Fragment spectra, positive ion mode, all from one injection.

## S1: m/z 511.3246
[244.165|100 [C11H22N3O3+] 155.081|66 [C7H11N2O2+] 127.087|35 [C6H11N2O+] 511.322|29 [C24H43N6O6+ precursor] 147.113|26 [C6H15N2O2+] 226.154|15 [C11H20N3O2+] 245.168|12 240.171|9 [C12H22N3O2+] 129.101|8 70.065|7 [C4H8N+]]
-> C24H43N6O6+; most likely C24H42N6O6 as [M+H]+. No structure assigned. (p = 1.00). Retention 52 s.
Candidates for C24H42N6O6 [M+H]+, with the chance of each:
  CC(C)CC(NC(=O)C1CCCN1C(=O)CN)C(=O)N1CCCC1C(=O)NC(CCCCN)C(=O)O (in silico) (12%)
  CCC(C)C(NC(=O)C1CCCN1C(=O)CN)C(=O)N1CCCC1C(=O)NC(CCCCN)C(=O)O (in silico) (5%)
  not listed (83%)

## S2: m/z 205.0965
[146.060|100 [C9H8NO+] 118.065|74 [C8H8N+] 143.072|45 [C10H9N+•] 144.080|43 [C10H10N+] 132.080|27 [C9H10N+] 130.065|20 [C9H8N+ indolylmethyl (quinolinium)] 142.065|17 [C10H8N+] 159.091|17 [C10H11N2+ tryptophan immonium] 115.054|17 [C9H7+] 170.060|17 [C11H8NO+]]
-> [M+H]+, C11H12N2O2, NC(Cc1c[nH]c2ccccc12)C(=O)O, Tryptophan [level 2]. Retention 54 s.

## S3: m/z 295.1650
[136.075|100 [C8H10NO+] 119.049|15 [C8H7O+] 91.054|11 [C7H7+] 137.079|5]
-> [M+H]+ of C15H22N2O4: H-Tyr-Leu-OH, CC(C)CC(NC(=O)C(N)Cc1ccc(O)cc1)C(=O)O, or an isomer much like it. (p = 0.95). Retention 123 s.
Candidates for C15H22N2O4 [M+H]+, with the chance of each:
  H-Tyr-Leu-OH, CC(C)CC(NC(=O)C(N)Cc1ccc(O)cc1)C(=O)O (41%)
  H-Tyr-Ile-OH, CCC(C)C(NC(=O)C(N)Cc1ccc(O)cc1)C(=O)O (9%)
  not listed (50%)

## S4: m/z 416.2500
[168.076|100 [C7H10N3O2+] 186.087|83 [C7H12N3O3+] 285.156|50 [C12H21N4O4+] 140.082|41 [C6H10N3O+] 158.093|36 [C6H12N3O2+] 240.134|34 [C11H18N3O3+] 398.239|33 [C18H32N5O5+] 141.064|32 268.128|28 [C12H18N3O4+] 267.142|26]
-> C18H34N5O6+; most likely C18H33N5O6 as [M+H]+. No structure assigned. (p = 0.98). Retention 177 s.
Candidates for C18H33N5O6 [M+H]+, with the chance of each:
  CC(C)CC(NC(=O)C(NC(=O)CNC(=O)C(N)CCC(N)=O)C(C)C)C(=O)O (in silico) (8%)
  CCC(C)C(NC(=O)C(NC(=O)CNC(=O)C(N)CCC(N)=O)C(C)C)C(=O)O (in silico) (5%)
  not listed (87%)

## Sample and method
Source given for the study: food fermentation metagenome
Mass spectrometer: maXis
Preparation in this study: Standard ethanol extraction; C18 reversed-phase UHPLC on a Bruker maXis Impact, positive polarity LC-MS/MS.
Material: sarro di bufala cheese
Extract: ethanol
Method: C18 RP-UHPLC, positive, maXis Impact
Food category: Cheese_buffalo_curd
Project: GFOP - Food - Plate7 cheese
